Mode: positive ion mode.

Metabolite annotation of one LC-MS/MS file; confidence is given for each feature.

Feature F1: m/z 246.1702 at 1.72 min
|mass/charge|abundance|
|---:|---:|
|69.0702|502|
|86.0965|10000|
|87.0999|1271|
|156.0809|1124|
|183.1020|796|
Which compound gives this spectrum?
Composition C12H24NO4+; not identified further.
Peaks: 69.0702 C5H9+; 86.0965 C5H12N+; 183.1020 C10H15O3+

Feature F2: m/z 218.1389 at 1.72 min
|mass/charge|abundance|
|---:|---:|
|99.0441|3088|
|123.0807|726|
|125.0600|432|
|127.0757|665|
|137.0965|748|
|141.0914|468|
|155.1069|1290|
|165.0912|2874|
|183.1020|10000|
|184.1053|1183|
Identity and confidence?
Likely formula C10H16O4 ([M+NH4]+, ion C10H20NO4+).
Possible structures for C10H16O4 [M+NH4]+ (probability): 6,9-dioxo-decanoic acid, CC(=O)CCC(=O)CCCCC(=O)O: 0.18; not listed: 0.82
Peaks: 99.0441 C5H7O2+; 123.0807 C8H11O+; 125.0600 C7H9O2+; 127.0757 C7H11O2+; 137.0965 C9H13O+; 141.0914 C8H13O2+; 155.1069 C9H15O2+; 165.0912 C10H13O2+; 183.1020 C10H15O3+

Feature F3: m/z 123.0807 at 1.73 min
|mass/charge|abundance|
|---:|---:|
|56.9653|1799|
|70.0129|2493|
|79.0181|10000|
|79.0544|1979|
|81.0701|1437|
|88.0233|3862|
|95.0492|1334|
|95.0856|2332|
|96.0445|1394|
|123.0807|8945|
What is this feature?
Likely formula C8H10O ([M+H]+, ion C8H11O+).
Peaks: 79.0181 C5H3O+; 79.0544 C6H7+; 81.0701 C6H9+; 95.0492 C6H7O+; 95.0856 C7H11+; 123.0807 C8H11O+ (precursor)

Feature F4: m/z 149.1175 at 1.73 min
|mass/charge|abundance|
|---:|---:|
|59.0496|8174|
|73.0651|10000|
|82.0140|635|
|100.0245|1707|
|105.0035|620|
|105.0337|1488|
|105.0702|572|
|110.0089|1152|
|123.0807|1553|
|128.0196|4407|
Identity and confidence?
Likely formula C7H16O3 ([M+H]+, ion C7H17O3+).
Peaks: 59.0496 C3H7O+; 73.0651 C4H9O+

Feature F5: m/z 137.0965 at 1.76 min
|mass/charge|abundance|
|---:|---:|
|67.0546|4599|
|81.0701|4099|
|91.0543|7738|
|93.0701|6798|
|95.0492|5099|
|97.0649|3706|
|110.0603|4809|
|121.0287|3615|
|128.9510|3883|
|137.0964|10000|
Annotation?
Composition C9H13O+; not identified further.
Peaks: 67.0546 C5H7+; 81.0701 C6H9+; 91.0543 C7H7+; 93.0701 C7H9+; 95.0492 C6H7O+; 97.0649 C6H9O+; 137.0964 C9H13O+ (precursor)

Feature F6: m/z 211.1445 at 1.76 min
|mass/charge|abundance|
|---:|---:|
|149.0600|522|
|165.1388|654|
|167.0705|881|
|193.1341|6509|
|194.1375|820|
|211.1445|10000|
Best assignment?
Likely formula C11H18N2O2 ([M+H]+, ion C11H19N2O2+).
Possible structures for C11H18N2O2 [M+H]+ (probability): 8-(1H-imidazol-5-yl)octanoic acid, O=C(O)CCCCCCCc1cnc[nH]1: 0.38; not listed: 0.62
Peaks: 165.1388 C10H17N2+; 193.1341 C11H17N2O+; 211.1445 C11H19N2O2+ (precursor)

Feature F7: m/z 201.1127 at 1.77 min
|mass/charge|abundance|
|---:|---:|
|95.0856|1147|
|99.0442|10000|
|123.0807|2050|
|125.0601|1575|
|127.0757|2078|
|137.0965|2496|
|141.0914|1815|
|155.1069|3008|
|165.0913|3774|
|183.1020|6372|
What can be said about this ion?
Composition C10H17O4+; not identified further.
Peaks: 95.0856 C7H11+; 99.0442 C5H7O2+; 123.0807 C8H11O+; 125.0601 C7H9O2+; 127.0757 C7H11O2+; 137.0965 C9H13O+; 141.0914 C8H13O2+; 155.1069 C9H15O2+; 165.0913 C10H13O2+; 183.1020 C10H15O3+

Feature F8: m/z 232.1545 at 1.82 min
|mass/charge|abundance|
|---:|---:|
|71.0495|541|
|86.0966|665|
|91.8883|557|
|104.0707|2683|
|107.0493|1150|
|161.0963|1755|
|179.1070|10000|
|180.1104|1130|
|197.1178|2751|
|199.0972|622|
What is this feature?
Composition C11H22NO4+; not identified further.
Peaks: 71.0495 C4H7O+; 107.0493 C7H7O+; 161.0963 C11H13O+; 179.1070 C11H15O2+; 197.1178 C11H17O3+

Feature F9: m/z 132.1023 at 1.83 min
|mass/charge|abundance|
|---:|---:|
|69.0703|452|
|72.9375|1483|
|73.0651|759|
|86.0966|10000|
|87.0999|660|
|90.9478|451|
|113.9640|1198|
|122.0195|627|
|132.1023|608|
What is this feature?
Likely formula C6H13NO2 ([M+H]+, ion C6H14NO2+).
Possible structures for C6H13NO2 [M+H]+ (probability): Leucine, CC(C)CC(N)C(=O)O: 0.11; Isoleucine, CCC(C)C(N)C(=O)O: 0.11; Norleucine, CCCCC(N)C(=O)O: 0.05; not listed: 0.73
Peaks: 69.0703 C5H9+; 73.0651 C4H9O+; 86.0966 C5H12N+; 132.1023 C6H14NO2+ (precursor)

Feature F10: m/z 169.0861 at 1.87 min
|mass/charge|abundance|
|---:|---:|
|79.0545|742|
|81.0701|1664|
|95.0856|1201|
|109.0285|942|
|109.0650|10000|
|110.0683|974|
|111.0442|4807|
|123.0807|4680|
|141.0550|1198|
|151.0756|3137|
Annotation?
Likely formula C9H12O3 ([M+H]+, ion C9H13O3+).
Peaks: 79.0545 C6H7+; 81.0701 C6H9+; 95.0856 C7H11+; 109.0285 C6H5O2+; 109.0650 C7H9O+; 111.0442 C6H7O2+; 123.0807 C8H11O+; 141.0550 C7H9O3+; 151.0756 C9H11O2+

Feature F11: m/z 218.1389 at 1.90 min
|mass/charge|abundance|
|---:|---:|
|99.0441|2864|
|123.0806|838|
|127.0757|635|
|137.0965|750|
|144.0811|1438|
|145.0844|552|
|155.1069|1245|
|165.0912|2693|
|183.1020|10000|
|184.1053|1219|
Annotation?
Likely formula C10H16O4 ([M+NH4]+, ion C10H20NO4+).
Possible structures for C10H16O4 [M+NH4]+ (probability): 6,9-dioxo-decanoic acid, CC(=O)CCC(=O)CCCCC(=O)O: 0.18; not listed: 0.82
Peaks: 99.0441 C5H7O2+; 123.0806 C8H11O+; 127.0757 C7H11O2+; 137.0965 C9H13O+; 155.1069 C9H15O2+; 165.0912 C10H13O2+; 183.1020 C10H15O3+

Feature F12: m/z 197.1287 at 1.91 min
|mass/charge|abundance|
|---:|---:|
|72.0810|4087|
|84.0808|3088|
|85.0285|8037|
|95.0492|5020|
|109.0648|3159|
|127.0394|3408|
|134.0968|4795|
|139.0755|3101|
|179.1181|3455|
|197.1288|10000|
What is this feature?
The ion is best explained as C10H17N2O2+.
Peaks: 72.0810 C4H10N+; 84.0808 C5H10N+; 85.0285 C4H5O2+; 95.0492 C6H7O+; 109.0648 C7H9O+; 134.0968 C9H12N+; 139.0755 C8H11O2+; 179.1181 C10H15N2O+; 197.1288 C10H17N2O2+ (precursor)

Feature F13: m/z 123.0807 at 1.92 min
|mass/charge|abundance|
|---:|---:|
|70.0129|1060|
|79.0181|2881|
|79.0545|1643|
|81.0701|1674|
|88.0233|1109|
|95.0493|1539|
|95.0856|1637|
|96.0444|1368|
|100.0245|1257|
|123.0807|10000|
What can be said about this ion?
Composition C8H11O+; not identified further. May be an in-source fragment.
Peaks: 79.0181 C5H3O+; 79.0545 C6H7+; 81.0701 C6H9+; 95.0493 C6H7O+; 95.0856 C7H11+; 123.0807 C8H11O+ (precursor)

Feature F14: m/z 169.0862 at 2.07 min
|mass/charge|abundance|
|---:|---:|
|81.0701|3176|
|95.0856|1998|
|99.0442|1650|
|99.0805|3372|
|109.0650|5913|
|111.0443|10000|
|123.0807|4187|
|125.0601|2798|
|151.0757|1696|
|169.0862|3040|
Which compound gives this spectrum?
Likely formula C9H12O3 ([M+H]+, ion C9H13O3+).
Possible structures for C9H12O3 [M+H]+ (probability): 3-methyl-2-(3-oxobutyl)-2H-furan-5-one, CC(=O)CCC1OC(=O)C=C1C: 0.13; 3,5-dimethyl-5-(2-oxopropyl)furan-2-one, CC(=O)CC1(C)C=C(C)C(=O)O1: 0.05; CC(=O)CCC1=C(C)COC1=O (in silico): 0.04; not listed: 0.78
Peaks: 81.0701 C6H9+; 95.0856 C7H11+; 99.0442 C5H7O2+; 99.0805 C6H11O+; 109.0650 C7H9O+; 111.0443 C6H7O2+; 123.0807 C8H11O+; 125.0601 C7H9O2+; 151.0757 C9H11O2+; 169.0862 C9H13O3+ (precursor)

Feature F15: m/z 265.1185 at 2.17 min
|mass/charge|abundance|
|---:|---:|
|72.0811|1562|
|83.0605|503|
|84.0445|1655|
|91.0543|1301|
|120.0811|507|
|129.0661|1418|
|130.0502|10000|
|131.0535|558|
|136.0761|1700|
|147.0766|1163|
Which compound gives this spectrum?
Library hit: Phenylacetylglutamine; C13H16N2O4; [M+H]+; NC(=O)CCC(NC(=O)Cc1ccccc1)C(=O)O.
Peaks: 83.0605 C4H7N2+; 84.0445 C4H6NO+; 91.0543 C7H7+ benzyl/tropylium; 129.0661 C5H9N2O2+; 130.0502 C5H8NO3+ (*C(CCC(N)=O)C(=O)O); 136.0761 C8H10NO+ (*NC(=O)Cc1ccccc1); 147.0766 C5H11N2O3+ (*NC(CCC(N)=O)C(=O)O)

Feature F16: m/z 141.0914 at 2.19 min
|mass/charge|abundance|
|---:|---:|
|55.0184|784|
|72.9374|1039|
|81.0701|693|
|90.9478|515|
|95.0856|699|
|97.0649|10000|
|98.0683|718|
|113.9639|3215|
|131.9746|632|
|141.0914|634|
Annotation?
Composition C8H13O2+; not identified further.
Possible structures for C8H12O2 [M+H]+ (probability): ethenyl hex-2-enoate, C=COC(=O)C=CCCC: 0.23; 6-ethenoxyhex-1-en-3-one, C=COCCCC(=O)C=C: 0.07; CCCC=CC(=O)CC=O (in silico): 0.05; 5-oxooct-6-enal, CC=CC(=O)CCCC=O: 0.04; ethenyl 4-methylpent-2-enoate, C=COC(=O)C=CC(C)C: 0.04; not listed: 0.57
Peaks: 55.0184 C3H3O+; 81.0701 C6H9+; 95.0856 C7H11+; 97.0649 C6H9O+; 141.0914 C8H13O2+ (precursor)

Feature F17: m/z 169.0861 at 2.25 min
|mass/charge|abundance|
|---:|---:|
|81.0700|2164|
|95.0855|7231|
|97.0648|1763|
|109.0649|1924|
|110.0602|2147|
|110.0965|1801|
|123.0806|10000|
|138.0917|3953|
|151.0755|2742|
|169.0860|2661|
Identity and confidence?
Composition C9H13O3+; not identified further.
Peaks: 81.0700 C6H9+; 95.0855 C7H11+; 97.0648 C6H9O+; 109.0649 C7H9O+; 123.0806 C8H11O+; 151.0755 C9H11O2+; 169.0860 C9H13O3+ (precursor)

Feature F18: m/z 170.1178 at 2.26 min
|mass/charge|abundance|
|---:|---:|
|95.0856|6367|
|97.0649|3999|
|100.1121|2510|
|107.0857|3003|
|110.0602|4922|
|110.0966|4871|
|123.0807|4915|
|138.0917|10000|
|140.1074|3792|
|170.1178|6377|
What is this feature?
Composition C9H16NO2+; not identified further.
Peaks: 95.0856 C7H11+; 97.0649 C6H9O+; 100.1121 C6H14N+; 107.0857 C8H11+; 110.0602 C6H8NO+; 110.0966 C7H12N+; 123.0807 C8H11O+; 138.0917 C8H12NO+; 140.1074 C8H14NO+; 170.1178 C9H16NO2+ (precursor)

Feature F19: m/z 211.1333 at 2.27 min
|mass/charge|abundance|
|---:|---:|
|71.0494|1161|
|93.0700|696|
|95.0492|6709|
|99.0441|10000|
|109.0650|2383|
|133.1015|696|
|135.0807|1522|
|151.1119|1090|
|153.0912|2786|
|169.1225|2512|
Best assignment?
Composition C12H19O3+; not identified further.
Peaks: 71.0494 C4H7O+; 93.0700 C7H9+; 95.0492 C6H7O+; 99.0441 C5H7O2+; 109.0650 C7H9O+; 133.1015 C10H13+; 135.0807 C9H11O+; 151.1119 C10H15O+; 153.0912 C9H13O2+; 169.1225 C10H17O2+

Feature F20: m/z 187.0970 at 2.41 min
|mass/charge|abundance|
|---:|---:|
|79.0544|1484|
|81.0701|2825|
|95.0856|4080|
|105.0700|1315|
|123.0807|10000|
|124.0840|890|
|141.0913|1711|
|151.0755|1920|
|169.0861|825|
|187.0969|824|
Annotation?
Composition C9H15O4+; not identified further.
Peaks: 79.0544 C6H7+; 81.0701 C6H9+; 95.0856 C7H11+; 105.0700 C8H9+; 123.0807 C8H11O+; 141.0913 C8H13O2+; 151.0755 C9H11O2+; 169.0861 C9H13O3+; 187.0969 C9H15O4+ (precursor)

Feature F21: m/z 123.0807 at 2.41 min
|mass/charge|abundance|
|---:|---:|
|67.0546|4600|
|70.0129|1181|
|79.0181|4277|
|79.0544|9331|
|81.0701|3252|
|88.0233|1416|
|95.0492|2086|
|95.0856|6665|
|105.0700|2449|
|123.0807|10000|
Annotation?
Composition C8H11O+; not identified further.
Peaks: 67.0546 C5H7+; 79.0181 C5H3O+; 79.0544 C6H7+; 81.0701 C6H9+; 95.0492 C6H7O+; 95.0856 C7H11+; 105.0700 C8H9+; 123.0807 C8H11O+ (precursor)

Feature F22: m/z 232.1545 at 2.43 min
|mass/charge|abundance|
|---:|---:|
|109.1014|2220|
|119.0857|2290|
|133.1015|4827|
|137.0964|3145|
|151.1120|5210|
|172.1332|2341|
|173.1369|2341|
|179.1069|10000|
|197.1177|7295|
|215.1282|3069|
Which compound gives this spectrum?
Composition C11H22NO4+; not identified further.
Peaks: 109.1014 C8H13+; 119.0857 C9H11+; 133.1015 C10H13+; 137.0964 C9H13O+; 151.1120 C10H15O+; 172.1332 C9H18NO2+; 179.1069 C11H15O2+; 197.1177 C11H17O3+; 215.1282 C11H19O4+

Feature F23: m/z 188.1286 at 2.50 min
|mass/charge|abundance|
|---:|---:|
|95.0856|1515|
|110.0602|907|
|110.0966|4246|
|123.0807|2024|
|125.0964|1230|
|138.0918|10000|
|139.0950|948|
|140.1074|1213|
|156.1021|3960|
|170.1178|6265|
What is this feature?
Likely formula C9H17NO3 ([M+H]+, ion C9H18NO3+).
Peaks: 95.0856 C7H11+; 110.0602 C6H8NO+; 110.0966 C7H12N+; 123.0807 C8H11O+; 125.0964 C8H13O+; 138.0918 C8H12NO+; 140.1074 C8H14NO+; 156.1021 C8H14NO2+; 170.1178 C9H16NO2+

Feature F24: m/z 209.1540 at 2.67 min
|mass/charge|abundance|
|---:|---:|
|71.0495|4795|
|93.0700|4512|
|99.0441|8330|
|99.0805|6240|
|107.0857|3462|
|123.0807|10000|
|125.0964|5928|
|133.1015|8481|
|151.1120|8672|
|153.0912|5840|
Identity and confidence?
Composition C13H21O2+; not identified further.
Peaks: 71.0495 C4H7O+; 93.0700 C7H9+; 99.0441 C5H7O2+; 99.0805 C6H11O+; 107.0857 C8H11+; 123.0807 C8H11O+; 125.0964 C8H13O+; 133.1015 C10H13+; 151.1120 C10H15O+; 153.0912 C9H13O2+

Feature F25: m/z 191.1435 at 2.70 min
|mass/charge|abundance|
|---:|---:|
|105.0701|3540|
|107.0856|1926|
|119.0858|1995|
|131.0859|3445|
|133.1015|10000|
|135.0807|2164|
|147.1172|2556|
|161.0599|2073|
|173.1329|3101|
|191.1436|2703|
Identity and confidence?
Composition C13H19O+; not identified further.
Peaks: 105.0701 C8H9+; 107.0856 C8H11+; 119.0858 C9H11+; 131.0859 C10H11+; 133.1015 C10H13+; 135.0807 C9H11O+; 147.1172 C11H15+; 173.1329 C13H17+; 191.1436 C13H19O+ (precursor)

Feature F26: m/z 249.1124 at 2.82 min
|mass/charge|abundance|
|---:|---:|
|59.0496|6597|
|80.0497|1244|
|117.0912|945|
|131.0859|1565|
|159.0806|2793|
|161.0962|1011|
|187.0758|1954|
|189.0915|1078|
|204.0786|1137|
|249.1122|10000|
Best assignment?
Composition C14H17O4+; not identified further.
Peaks: 59.0496 C3H7O+; 117.0912 C6H13O2+; 131.0859 C10H11+; 159.0806 C11H11O+; 161.0962 C11H13O+; 187.0758 C12H11O2+; 189.0915 C12H13O2+; 204.0786 C12H12O3+•; 249.1122 C14H17O4+ (precursor)

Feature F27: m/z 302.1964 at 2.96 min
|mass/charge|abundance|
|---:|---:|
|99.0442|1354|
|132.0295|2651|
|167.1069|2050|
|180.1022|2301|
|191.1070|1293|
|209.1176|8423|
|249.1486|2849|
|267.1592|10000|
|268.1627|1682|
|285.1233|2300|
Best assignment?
Composition C15H28NO5+; not identified further.
Peaks: 99.0442 C5H7O2+; 167.1069 C10H15O2+; 191.1070 C12H15O2+; 209.1176 C12H17O3+; 249.1486 C15H21O3+; 267.1592 C15H23O4+

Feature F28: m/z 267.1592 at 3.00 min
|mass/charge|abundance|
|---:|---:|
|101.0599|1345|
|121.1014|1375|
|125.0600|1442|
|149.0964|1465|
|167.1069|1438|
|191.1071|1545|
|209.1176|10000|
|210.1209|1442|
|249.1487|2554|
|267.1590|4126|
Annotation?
Composition C15H23O4+; not identified further.
Peaks: 101.0599 C5H9O2+; 121.1014 C9H13+; 125.0600 C7H9O2+; 149.0964 C10H13O+; 167.1069 C10H15O2+; 191.1071 C12H15O2+; 209.1176 C12H17O3+; 249.1487 C15H21O3+; 267.1590 C15H23O4+ (precursor)

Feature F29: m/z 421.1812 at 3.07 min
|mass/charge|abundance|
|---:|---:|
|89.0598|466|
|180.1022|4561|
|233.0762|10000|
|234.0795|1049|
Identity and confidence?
Unassigned.

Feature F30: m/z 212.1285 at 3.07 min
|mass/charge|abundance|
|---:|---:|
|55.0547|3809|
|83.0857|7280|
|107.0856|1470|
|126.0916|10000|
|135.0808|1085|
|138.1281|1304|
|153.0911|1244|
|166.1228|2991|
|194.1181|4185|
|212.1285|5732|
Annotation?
Composition C11H18NO3+; not identified further.
Peaks: 55.0547 C4H7+; 83.0857 C6H11+; 107.0856 C8H11+; 126.0916 C7H12NO+; 135.0808 C9H11O+; 138.1281 C9H16N+; 153.0911 C9H13O2+; 166.1228 C10H16NO+; 194.1181 C11H16NO2+; 212.1285 C11H18NO3+ (precursor)

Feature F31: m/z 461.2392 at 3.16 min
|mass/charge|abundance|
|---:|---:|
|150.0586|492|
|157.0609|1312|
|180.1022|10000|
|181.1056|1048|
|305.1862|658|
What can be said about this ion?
Unknown.

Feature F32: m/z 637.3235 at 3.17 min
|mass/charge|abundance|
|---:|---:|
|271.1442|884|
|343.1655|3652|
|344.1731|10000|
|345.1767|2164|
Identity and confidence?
Unassigned.

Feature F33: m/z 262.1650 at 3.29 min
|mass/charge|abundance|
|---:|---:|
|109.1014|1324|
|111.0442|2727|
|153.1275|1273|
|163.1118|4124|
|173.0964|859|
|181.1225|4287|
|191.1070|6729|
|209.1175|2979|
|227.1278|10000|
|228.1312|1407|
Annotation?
Likely formula C12H20O5 ([M+NH4]+, ion C12H24NO5+).
Possible structures for C12H20O5 [M+NH4]+ (probability): 4-Oxododecanedioic acid, O=C(O)CCCCCCCC(=O)CCC(=O)O: 0.30; 6-Oxododecanedioic acid, O=C(O)CCCCCC(=O)CCCCC(=O)O: 0.04; not listed: 0.66
Peaks: 109.1014 C8H13+; 111.0442 C6H7O2+; 153.1275 C10H17O+; 163.1118 C11H15O+; 173.0964 C12H13O+; 181.1225 C11H17O2+; 191.1070 C12H15O2+; 209.1175 C12H17O3+; 227.1278 C12H19O4+

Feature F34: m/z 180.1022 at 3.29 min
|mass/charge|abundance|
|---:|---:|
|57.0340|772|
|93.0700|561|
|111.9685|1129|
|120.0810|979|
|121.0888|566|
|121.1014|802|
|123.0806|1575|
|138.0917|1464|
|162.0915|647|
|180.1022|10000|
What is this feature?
Composition C10H14NO2+; not identified further. May be an in-source fragment.
Peaks: 57.0340 C3H5O+; 93.0700 C7H9+; 120.0810 C8H10N+; 121.0888 C8H11N+•; 121.1014 C9H13+; 123.0806 C8H11O+; 138.0917 C8H12NO+; 162.0915 C10H12NO+; 180.1022 C10H14NO2+ (precursor)

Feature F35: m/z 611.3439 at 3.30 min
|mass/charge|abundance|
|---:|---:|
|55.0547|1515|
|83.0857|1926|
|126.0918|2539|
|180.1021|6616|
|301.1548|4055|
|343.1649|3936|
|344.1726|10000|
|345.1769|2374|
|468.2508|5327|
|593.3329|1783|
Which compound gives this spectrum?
Likely formula C33H46N4O7 ([M+H]+, ion C33H47N4O7+). Class: Tetrapyrroles and derivatives.
Peaks: 55.0547 C4H7+; 83.0857 C6H11+; 126.0918 C7H12NO+; 180.1021 C10H14NO2+; 301.1548 C17H21N2O3+; 343.1649 C19H23N2O4+; 344.1726 C19H24N2O4+•; 468.2508 C26H34N3O5+; 593.3329 C33H45N4O6+

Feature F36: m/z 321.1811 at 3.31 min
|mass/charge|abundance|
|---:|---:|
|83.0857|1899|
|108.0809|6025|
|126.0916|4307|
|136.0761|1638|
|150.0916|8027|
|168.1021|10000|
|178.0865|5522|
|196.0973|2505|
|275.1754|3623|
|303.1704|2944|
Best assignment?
Composition C17H25N2O4+; not identified further.
Peaks: 83.0857 C6H11+; 108.0809 C7H10N+; 126.0916 C7H12NO+; 136.0761 C8H10NO+; 150.0916 C9H12NO+; 168.1021 C9H14NO2+; 178.0865 C10H12NO2+; 196.0973 C10H14NO3+; 275.1754 C16H23N2O2+; 303.1704 C17H23N2O3+

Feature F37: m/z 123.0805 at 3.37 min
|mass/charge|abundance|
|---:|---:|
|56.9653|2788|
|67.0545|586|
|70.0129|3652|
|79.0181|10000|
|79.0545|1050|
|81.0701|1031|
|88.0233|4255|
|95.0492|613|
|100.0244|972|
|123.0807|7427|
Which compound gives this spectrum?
Likely formula C8H10O ([M+H]+, ion C8H11O+).
Peaks: 67.0545 C5H7+; 79.0181 C5H3O+; 79.0545 C6H7+; 81.0701 C6H9+; 95.0492 C6H7O+; 123.0807 C8H11O+ (precursor)

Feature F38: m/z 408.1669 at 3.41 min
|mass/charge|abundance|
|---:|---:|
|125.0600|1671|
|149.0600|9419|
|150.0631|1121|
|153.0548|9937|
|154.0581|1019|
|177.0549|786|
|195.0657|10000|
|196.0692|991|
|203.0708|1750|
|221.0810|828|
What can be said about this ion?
Likely formula C20H22O8 ([M+NH4]+, ion C20H26NO8+).
Peaks: 125.0600 C7H9O2+; 149.0600 C9H9O2+; 153.0548 C8H9O3+; 177.0549 C10H9O3+; 195.0657 C10H11O4+; 203.0708 C12H11O3+; 221.0810 C12H13O4+
